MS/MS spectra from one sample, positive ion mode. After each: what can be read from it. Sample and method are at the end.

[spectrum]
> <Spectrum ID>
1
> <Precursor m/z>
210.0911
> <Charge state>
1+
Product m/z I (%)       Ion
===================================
77.038      4
80.050      2
93.058      4
103.053     3
104.048     5
105.047     2
106.074     2
107.086     3
115.054     22          C9H7+ (C5H5NO lost)
117.058     3
128.062     4
129.070     3
130.063     2
135.079     3
140.063     4
141.068     3
143.075     3
146.064     2
152.062     10
153.066     12
154.073     7
155.061     7
155.084     8           C12H11+ (C2HNO lost)
156.080     3
165.069     60          C13H9+ (CH3NO lost)
166.072     7
167.073     89          C12H9N+•
168.077     9
180.081     100         C13H10N+ (CH2O lost)
181.086     26
182.098     61
191.074     9
192.083     7
195.068     4
208.073     6
210.090     44          C14H12NO+ precursor
-> Composition C14H12NO+; not identified further. Retention 185 s.

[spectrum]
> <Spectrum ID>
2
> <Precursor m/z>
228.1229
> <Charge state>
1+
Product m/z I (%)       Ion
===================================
68.049      1
80.049      5           C5H6N+
81.034      2
82.029      8           C4H4NO+
94.028      5           C5H4NO+
95.086      2
96.045      1
98.060      2
108.044     48          C6H6NO+
109.047     2
112.074     4
114.054     9           C5H8NO2+
122.096     6           C8H12N+
126.054     100         C6H8NO2+
127.057     5
140.070     66          C7H10NO2+ (C4H8O2 lost)
141.073     4
150.091     8           C9H12NO+ (C2H6O3 lost)
182.117     37          C10H16NO2+ (CH2O2 lost)
183.120     3
-> Likely formula C11H17NO4 ([M+H]+, ion C11H18NO4+). Retention 194 s.

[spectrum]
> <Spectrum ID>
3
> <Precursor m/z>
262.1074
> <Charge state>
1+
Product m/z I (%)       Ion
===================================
91.054      4           C7H7+
103.054     4           C8H7+
105.069     3
115.054     1
128.050     4
129.069     12          C10H9+
130.068     3
141.069     5           C11H9+
142.067     2
146.060     2
154.064     3
155.071     5
156.080     100         C11H10N+
157.083     12
166.065     4
167.072     8
182.060     2
183.067     4
184.075     73          C12H10NO+ (C2H6O3 lost)
185.079     8
188.107     4           C12H14NO+ (C2H2O3 lost)
216.102     38          C13H14NO2+ (CH2O2 lost)
217.105     4
-> Formula only (level 4): C14H15NO4, [M+H]+. Retention 197 s.

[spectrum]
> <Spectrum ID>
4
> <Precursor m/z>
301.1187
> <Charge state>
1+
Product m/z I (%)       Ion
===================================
82.029      4           C4H4NO+
91.054      6           C7H7+
112.040     3
114.054     9           C5H8NO2+
115.053     7           C9H7+
118.065     16          C8H8N+
119.048     16          C8H7O+
123.080     3
126.054     4
130.065     100         C9H8N+
131.069     9
138.054     12          C7H8NO2+
142.064     19          C10H8N+
143.071     12
144.080     35          C10H10N+
145.084     4
146.060     38          C9H8NO+
147.044     46          C9H7O2+
148.048     5
160.075     6           C10H10NO+
162.055     5           C9H8NO2+
168.080     9           C12H10N+
169.078     2
170.060     61          C11H8NO+
171.063     9
185.070     3
188.070     46          C11H10NO2+
189.074     6
195.091     25          C13H11N2+
196.094     3
206.083     3
223.086     24          C14H11N2O+ (C2H6O3 lost)
224.092     4
227.116     3
255.113     44          C15H15N2O2+ (CH2O2 lost)
256.116     7
-> Likely formula C16H16N2O4 ([M+H]+, ion C16H17N2O4+). Retention 198 s.
Structure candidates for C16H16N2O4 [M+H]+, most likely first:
- COC1=CC(=O)N(C(Cc2c[nH]c3ccccc23)C(=O)O)C1 (in silico), p=19%
- other, p=81%

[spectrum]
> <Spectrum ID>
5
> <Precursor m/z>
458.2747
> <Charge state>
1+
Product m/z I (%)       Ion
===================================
81.070      5           C6H9+
84.082      2
99.043      4           C5H7O2+
101.024     9           C4H5O3+
102.091     6           C5H12NO+
121.063     2
123.041     2
123.080     2
123.117     19          C9H15+
124.120     2
129.054     13          C6H9O3+
135.082     1
157.101     2
159.115     2
173.081     29
174.082     2
179.106     2
190.105     3
197.075     2
209.132     4           C16H17+
217.123     2
230.139     100         C11H20NO4+
231.142     12
232.147     2
255.127     2
256.154     4           C13H22NO4+
327.194     5           C21H27O3+
389.245     2
405.242     2
407.256     5
423.254     7
424.259     2
425.267     3
441.263     4
443.277     3
458.277     12          C23H40NO8+ precursor
-> Likely formula C23H39NO8 ([M+H]+, ion C23H40NO8+). Class: Carboxylic acids and derivatives. Retention 203 s.
Structure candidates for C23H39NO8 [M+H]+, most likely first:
- CCOC(=O)CCC(=O)OCCN1C(C)(C)CC(OC(=O)CCC(=O)OCC)CC1(C)C (in silico), p=22%
- other, p=78%

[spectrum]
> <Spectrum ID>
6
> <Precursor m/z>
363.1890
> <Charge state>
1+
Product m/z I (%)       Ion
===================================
95.050      1
111.081     1
123.079     1
123.116     2
135.113     1
137.095     2
149.020     3
154.082     1
159.079     1
161.091     1
177.086     1
182.118     5
183.119     1
205.101     1
206.110     2
216.101     4
231.109     3
232.091     1
244.070     1
249.119     2
250.105     100         C11H17NNaO4+
251.110     10
252.112     2
253.115     1
271.060     2
275.161     1
283.065     1
289.172     1
297.074     1
301.107     1
314.078     1
317.185     2
345.176     2
347.135     1
359.015     1
363.190     46          C17H28N2NaO5+ precursor
-> Likely formula C17H28N2O5 ([M+Na]+, ion C17H28N2NaO5+). Class: Carboxylic acids and derivatives. Retention 215 s.

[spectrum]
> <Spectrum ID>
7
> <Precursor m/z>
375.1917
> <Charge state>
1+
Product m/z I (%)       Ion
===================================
108.044     4
114.054     5           C5H8NO2+
126.054     44          C6H8NO2+
127.057     3
129.069     1
140.070     18          C7H10NO2+
141.073     2
150.091     4
156.081     12          C11H10N+
157.083     2
182.117     100         C10H16NO2+
183.120     11
184.076     24          C12H10NO+
185.079     4
188.106     1
210.112     1
216.102     75          C13H14NO2+
217.105     10
-> Likely formula C20H26N2O5 ([M+H]+, ion C20H27N2O5+). Retention 224 s.

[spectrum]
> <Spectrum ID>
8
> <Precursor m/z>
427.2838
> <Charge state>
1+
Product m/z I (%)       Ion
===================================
97.066      7           C6H9O+
107.086     11          C8H11+
114.054     6
121.065     9           C8H9O+
121.102     5
123.080     8
125.096     12          C8H13O+
135.080     5           C9H11O+
139.113     6
149.095     7
159.081     9           C11H11O+
159.118     5
163.110     8           C11H15O+
167.105     8
173.096     6           C12H13O+
179.107     5           C11H15O2+
181.121     10
185.132     7           C14H17+
209.130     10
227.144     23
229.160     10
237.114     6
243.175     11
265.158     8           C19H21O+
283.171     14
293.195     5
295.209     5
301.181     5
311.200     26          C21H27O2+
313.217     6
329.213     14
391.263     12          C27H35O2+ (2 H2O lost)
392.269     7           C27H36O2+•
409.273     34          C27H37O3+ (H2O lost)
410.279     18          C27H38O3+•
427.285     100         C27H39O4+ precursor
-> Composition C27H39O4+; not identified further. Retention 236 s.
Structure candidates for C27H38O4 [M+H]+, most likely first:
- CC1CCC2(OC1)OC1C=C3C4CCC5CC(=O)CCC5(C)C4CC(=O)C3(C)C1C2C, p=14%
- CC1CCC2(OC1)OC1CC3C4CCC5CC(=O)C=CC5(C)C4CC(=O)C3(C)C1C2C, p=11%
- 1-hydroxy-25,27-didehydrovitamin D3 26,23-lactone, C=C1CC(CC(C)C2CCC3C(=CC=C4CC(O)CC(O)C4=C)CCCC32C)OC1=O, p=5%
- other, p=70%

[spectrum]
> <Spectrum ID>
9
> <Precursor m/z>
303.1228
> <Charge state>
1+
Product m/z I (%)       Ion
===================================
81.070      8           C6H9+
95.082      5
97.065      10          C6H9O+
98.977      6
107.084     8
109.067     7
109.102     7           C8H13+
111.079     9           C7H11O+
115.076     6           C6H11O2+
121.064     6           C8H9O+
121.105     7
123.079     19
125.060     9           C7H9O2+
135.078     7
137.095     7           C9H13O+
139.077     8
143.088     8
147.121     5
151.076     6
153.055     9
153.088     5
157.017     6
157.099     6
159.044     59          C10H7O2+
160.048     7
161.057     7
161.094     6
163.149     6
167.073     7
169.087     8
171.115     5           C13H15+
177.055     40
178.055     6
193.124     5
207.064     100         C11H11O4+ (C6H8O lost)
208.066     7
-> Composition C17H19O5+; not identified further. Class: Isocoumarans. Retention 239 s.
Structure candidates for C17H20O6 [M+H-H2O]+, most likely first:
- mycophenolic acid, COc1c(C)c2c(c(O)c1CC=C(C)CCC(=O)O)C(=O)OC2, p=30%
- other, p=70%

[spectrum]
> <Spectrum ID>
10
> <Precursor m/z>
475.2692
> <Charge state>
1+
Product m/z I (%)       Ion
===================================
99.044      28          C5H7O2+
109.064     10          C7H9O+
127.039     15          C6H7O3+
131.085     6           C10H11+
135.116     6           C10H15+
143.083     6
161.095     8
161.132     44          C12H17+
173.095     7
191.107     8           C12H15O2+
247.145     7
265.157     10          C19H21O+
277.196     6
283.169     52          C19H23O2+
284.172     11
285.183     7           C19H25O2+
295.207     12
297.184     11          C20H25O2+
301.180     12          C19H25O3+
311.201     10
313.217     68          C21H29O2+
314.219     15
335.201     12
351.231     8           C24H31O2+
375.232     11          C26H31O2+
393.242     24          C26H33O3+ (CH6O4 lost)
394.246     8
403.227     11          C27H31O3+ (H8O4 lost)
411.254     9
421.237     28          C27H33O4+ (3 H2O lost)
422.238     7
439.248     100         C27H35O5+ (2 H2O lost)
440.251     33
441.254     6
457.261     7
475.269     9           C27H39O7+ precursor
-> Composition C27H39O7+; not identified further. Retention 241 s.

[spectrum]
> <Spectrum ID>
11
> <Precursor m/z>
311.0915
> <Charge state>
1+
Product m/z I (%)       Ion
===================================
107.084     1
123.080     1
135.082     1
212.046     2
214.034     1
225.053     2           C14H9O3+ (C4H6O2 lost)
228.040     2
239.069     3           C15H11O3+ (C3H4O2 lost)
240.040     2
240.078     1
241.049     5           C14H9O4+ (C4H6O lost)
251.070     1
252.043     1
253.050     5
254.052     1
255.065     24          C15H11O4+ (C3H4O lost)
256.069     4
265.049     3           C16H9O4+ (C2H6O lost)
266.055     2
267.032     2
267.065     23          C16H11O4+ (C2H4O lost)
268.072     16          C16H12O4+•
269.076     3
278.059     1
279.062     3
281.046     4
281.081     1
282.050     1
283.096     12          C17H15O4+ (CO lost)
284.098     2
294.053     5
295.058     1
296.068     35          C17H12O5+•
297.072     6
309.075     2
311.092     100         C18H15O5+ precursor
-> Likely formula C18H14O5 ([M+H]+, ion C18H15O5+). Retention 243 s.

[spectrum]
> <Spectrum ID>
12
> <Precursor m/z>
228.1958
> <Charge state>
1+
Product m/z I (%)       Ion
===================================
70.958      4
81.068      5
93.071      4
95.085      11          C7H11+
107.084     7           C8H11+
109.063     4
109.102     3
110.070     3
111.043     5           C6H7O2+
113.060     4
119.084     4
121.102     6
123.079     16
124.083     6
125.090     3
133.066     3
142.158     100         C9H20N+ (C4H6O2 lost)
143.082     4
143.162     7
-> Composition C13H26NO2+; not identified further. Retention 244 s.

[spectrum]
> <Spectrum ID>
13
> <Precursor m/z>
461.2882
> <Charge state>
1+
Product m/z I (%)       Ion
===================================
107.084     4
113.060     6           C6H9O2+
123.081     5
137.097     3
143.085     3
145.101     4
157.099     5
159.116     3
161.096     5           C11H13O+
183.117     4           C14H15+
189.091     4
195.116     4           C15H15+
197.133     16          C15H17+
198.136     3
209.134     8
237.163     4           C18H21+
255.175     20          C18H23O+
265.159     22
266.162     7
267.173     7           C19H23O+
283.169     100         C19H23O2+
284.173     20
285.181     5
295.206     6           C21H27O+
301.180     36          C19H25O3+
302.184     9
311.200     3
313.215     4           C21H29O2+
327.195     3
385.239     5
407.260     5
423.257     5
425.267     5           C27H37O4+ (2 H2O lost)
443.281     12
444.281     5
461.289     3           C27H41O6+ precursor
-> Composition C27H41O6+; not identified further. Retention 246 s.

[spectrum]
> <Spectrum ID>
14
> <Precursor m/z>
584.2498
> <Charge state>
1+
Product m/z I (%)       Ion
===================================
106.028     4           C6H4NO+
122.059     3           C7H8NO+
148.039     26          C8H6NO2+
149.043     2
171.081     2
171.117     2           C13H15+
185.133     5           C14H17+
190.049     3           C10H8NO3+
197.059     2           C13H9O2+
197.094     2
197.132     2           C15H17+
202.050     21          C11H8NO3+
203.054     3
203.142     2           C14H19O+
215.071     2
223.074     2           C15H11O2+
237.128     2
239.142     7           C17H19O+
265.122     13          C18H17O2+
266.080     2           C16H12NO3+
266.126     3
283.133     9           C18H19O3+
284.136     2
318.113     8
319.119     2
325.145     3           C23H19NO+•
330.115     2
343.154     2
344.128     2           C22H18NO3+
386.175     7           C25H24NO3+
387.178     3
404.187     6
405.189     2
506.219     3
566.238     2           C31H36NO9+ (H2O lost)
584.250     100         C31H38NO10+ precursor
-> Putatively Pyripyropene A (C31H37NO10, [M+H]+): CC(=O)OCC1(C)C(OC(C)=O)CCC2(C)C1CC(OC(C)=O)C1(C)Oc3cc(-c4cccnc4)oc(=O)c3C(O)C21. Retention 254 s.

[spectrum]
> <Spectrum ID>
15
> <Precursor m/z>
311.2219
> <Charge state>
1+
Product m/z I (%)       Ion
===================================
93.075      7
97.065      10          C6H9O+
105.069     9
107.085     14          C8H11+
109.101     10          C8H13+
111.046     10
111.078     10
113.057     9
115.077     5
119.084     9
121.066     5
121.104     15
123.044     6
123.079     27
123.118     7
135.079     6
137.058     6           C8H9O2+
137.098     14
139.074     12          C8H11O2+
147.082     5
149.133     6           C11H17+
151.112     7           C10H15O+
153.049     8
163.115     7
164.079     5
165.051     6
167.069     29          C9H11O3+
177.130     6
181.085     6           C10H13O3+
191.105     6
209.117     100         C12H17O3+
210.120     8
237.113     20
238.118     5
294.055     9
309.173     6
-> Composition C18H31O4+; not identified further. Retention 259 s.

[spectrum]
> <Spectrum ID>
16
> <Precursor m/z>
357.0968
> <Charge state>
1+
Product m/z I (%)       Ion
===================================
97.065      1
123.080     1
123.117     1
228.042     3
244.036     1
254.057     1
256.035     3
259.059     5           C14H11O5+ (C5H6O2 lost)
269.044     1
271.061     39
272.063     9
281.045     19          C16H9O5+ (C3H8O2 lost)
282.051     14          C16H10O5+•
283.055     3
293.044     1
297.075     12          C17H13O5+ (C2H4O2 lost)
298.080     4
299.055     5           C16H11O6+ (C3H6O lost)
309.041     3
310.047     64          C17H10O6+•
311.052     15
312.046     2
322.275     1
324.063     1
325.071     100         C18H13O6+ (CH4O lost)
326.074     22
327.075     3
357.097     26          C19H17O7+ precursor
-> Likely formula C19H16O7 ([M+H]+, ion C19H17O7+). Retention 259 s.
Structure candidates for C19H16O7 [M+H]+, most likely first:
- Sterigmatocystin A, COc1cc2c(c3oc4cccc(O)c4c(=O)c13)C1CC(O2)OC1OC, p=18%
- Oxisterigmatocystin C, COc1cc2c(c3oc4cccc(O)c4c(=O)c13)C1CC(OC)OC1O2, p=6%
- other, p=76%

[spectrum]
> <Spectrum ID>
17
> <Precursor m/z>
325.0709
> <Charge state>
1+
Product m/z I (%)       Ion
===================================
228.041     1
253.051     1
254.057     3
281.044     40          C16H9O5+ (C2H4O lost)
282.051     18
283.055     3
297.076     5           C17H13O5+ (CO lost)
309.040     4           C17H9O6+ (CH4 lost)
310.048     100         C17H10O6+•
311.051     17
312.053     2
325.071     71          C18H13O6+ precursor
-> [M+H]+ of Sterigmatocystin (C18H12O6); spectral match. COc1cc2c(c3oc4cccc(O)c4c(=O)c13)C1C=COC1O2. Class: Sterigmatocystins. Retention 267 s.

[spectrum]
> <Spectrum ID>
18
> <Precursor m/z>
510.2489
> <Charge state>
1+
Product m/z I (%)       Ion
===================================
95.087      1
97.066      2
105.070     1
106.028     2
107.084     3
109.102     2
115.077     1
119.084     3
121.101     3           C9H13+
122.059     3
123.079     3
133.102     8
137.059     1
145.101     3
147.116     3
148.039     23          C8H6NO2+
149.042     4
160.039     3
161.131     2
179.106     2
189.162     11          C14H21+
190.051     2
190.166     2
201.164     2
202.049     84          C11H8NO3+
203.054     9
209.079     2
237.114     1
243.174     1
267.120     1
269.156     3
282.113     3
308.126     2
390.210     2
450.224     2
510.249     100         C29H36NO7+ precursor
-> Composition C29H36NO7+; not identified further. Class: Steroids and steroid derivatives. Retention 273 s.

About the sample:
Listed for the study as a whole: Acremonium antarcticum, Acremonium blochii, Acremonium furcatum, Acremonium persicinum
Instrument: impact HD
Preparation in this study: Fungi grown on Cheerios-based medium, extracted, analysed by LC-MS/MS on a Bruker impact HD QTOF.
Medium: Cheerios-based medium
Method: LC-MS/MS, Bruker impact HD
Title: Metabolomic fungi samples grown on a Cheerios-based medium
